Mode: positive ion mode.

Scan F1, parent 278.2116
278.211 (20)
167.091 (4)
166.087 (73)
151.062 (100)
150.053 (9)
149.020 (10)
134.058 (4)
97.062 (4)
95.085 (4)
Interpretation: C17H27NO2, seen as [M+H]+; assigned to 2-Ethylhexyl 4-(dimethylamino)benzoate, CCCCC(CC)COC(=O)c1ccc(N(C)C)cc1. It comes off at 478 s.
Peaks: 151.062 = C8H9NO2+• | 166.087 = C9H12NO2+ loss of C8H16 | 278.211 = C17H28NO2+ (precursor)
Ranked candidates for C17H27NO2 [M+H]+: 0.95 2-Ethylhexyl 4-(dimethylamino)benzoate, CCCCC(CC)COC(=O)c1ccc(N(C)C)cc1 | 0.05 not listed

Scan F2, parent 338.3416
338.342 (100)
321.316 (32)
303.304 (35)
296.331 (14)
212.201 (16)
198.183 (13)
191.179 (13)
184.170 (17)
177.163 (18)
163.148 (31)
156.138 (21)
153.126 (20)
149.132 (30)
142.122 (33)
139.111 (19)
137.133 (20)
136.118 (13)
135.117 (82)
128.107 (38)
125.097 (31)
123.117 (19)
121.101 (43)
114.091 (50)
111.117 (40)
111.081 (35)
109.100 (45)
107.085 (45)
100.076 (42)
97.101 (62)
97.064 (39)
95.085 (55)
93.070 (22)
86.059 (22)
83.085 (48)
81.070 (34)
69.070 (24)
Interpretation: FA 22:1 amide, C22H43NO, [M+H]+ (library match). It comes off at 553 s.
Peaks: 69.070 = C5H9+ | 81.070 = C6H9+ | 83.085 = C6H11+ | 86.059 = C4H8NO+ | 93.070 = C7H9+ | 95.085 = C7H11+ | 97.064 = C6H9O+ | 97.101 = C7H13+ | 100.076 = C5H10NO+ | 107.085 = C8H11+ | 109.100 = C8H13+ | 111.081 = C7H11O+ | 111.117 = C8H15+ | 114.091 = C6H12NO+ | 121.101 = C9H13+ | 123.117 = C9H15+ | 125.097 = C8H13O+ | 128.107 = C7H14NO+ | 135.117 = C10H15+ | 137.133 = C10H17+ | 139.111 = C9H15O+ loss of C13H29N | 142.122 = C8H16NO+ loss of C14H28 | 149.132 = C11H17+ loss of C11H27NO | 153.126 = C10H17O+ loss of C12H27N | 156.138 = C9H18NO+ loss of C13H26 | 163.148 = C12H19+ loss of C10H25NO | 177.163 = C13H21+ loss of C9H23NO | 184.170 = C11H22NO+ loss of C11H22 | 212.201 = C13H26NO+ loss of C9H18 | 303.304 = C22H39+ loss of H2O + NH3 | 321.316 = C22H41O+ loss of NH3 | 338.342 = C22H44NO+ (precursor)

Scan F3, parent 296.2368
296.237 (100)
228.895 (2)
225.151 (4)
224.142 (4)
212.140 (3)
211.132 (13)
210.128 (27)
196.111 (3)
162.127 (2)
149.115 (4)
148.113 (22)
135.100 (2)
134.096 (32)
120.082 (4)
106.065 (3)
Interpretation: C21H30N+; most likely C21H29N as [M+H]+. No structure assigned. It comes off at 522 s.
Peaks: 106.065 = C7H8N+ loss of C14H22 | 120.082 = C8H10N+ loss of C13H20 | 134.096 = C9H12N+ loss of C12H18 | 148.113 = C10H14N+ loss of C11H16 | 162.127 = C11H16N+ loss of C10H14 | 196.111 = C14H14N+ loss of C7H16 | 210.128 = C15H16N+ loss of C6H14 | 224.142 = C16H18N+ loss of C5H12 | 225.151 = C16H19N+• | 296.237 = C21H30N+ (precursor)

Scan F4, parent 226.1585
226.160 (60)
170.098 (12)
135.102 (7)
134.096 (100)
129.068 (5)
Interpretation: Composition C16H20N+; not identified further. Class: Benzene and substituted derivatives. It comes off at 435 s.
Peaks: 134.096 = C9H12N+ loss of C7H8 | 226.160 = C16H20N+ (precursor)

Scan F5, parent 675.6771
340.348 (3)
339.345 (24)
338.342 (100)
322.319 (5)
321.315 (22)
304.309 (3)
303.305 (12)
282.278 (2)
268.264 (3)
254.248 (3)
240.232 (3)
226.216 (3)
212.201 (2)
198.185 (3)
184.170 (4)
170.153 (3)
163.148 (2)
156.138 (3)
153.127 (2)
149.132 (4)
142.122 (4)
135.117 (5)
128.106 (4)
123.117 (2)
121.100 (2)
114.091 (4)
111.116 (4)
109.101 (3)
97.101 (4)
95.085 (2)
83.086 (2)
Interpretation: Composition C44H87N2O2+; not identified further. It comes off at 555 s.
Peaks: 97.101 = C7H13+ | 114.091 = C6H12NO+ | 135.117 = C10H15+ | 303.305 = C22H39+ | 321.315 = C22H41O+ | 338.342 = C22H44NO+

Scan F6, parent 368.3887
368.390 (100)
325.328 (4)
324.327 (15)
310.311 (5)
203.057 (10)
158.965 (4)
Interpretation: Composition C24H50NO+; not identified further. It comes off at 625 s.
Peaks: 310.311 = C20H40NO+ loss of C4H10 | 324.327 = C21H42NO+ loss of C3H8 | 368.390 = C24H50NO+ (precursor)
Ranked candidates for C24H50NO [M]+: 0.30 cethexonium, CCCCCCCCCCCCCCCC[N+](C)(C)C1CCCCC1O | 0.70 not listed

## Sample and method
Instrument: maXis
This injection: run type: blank
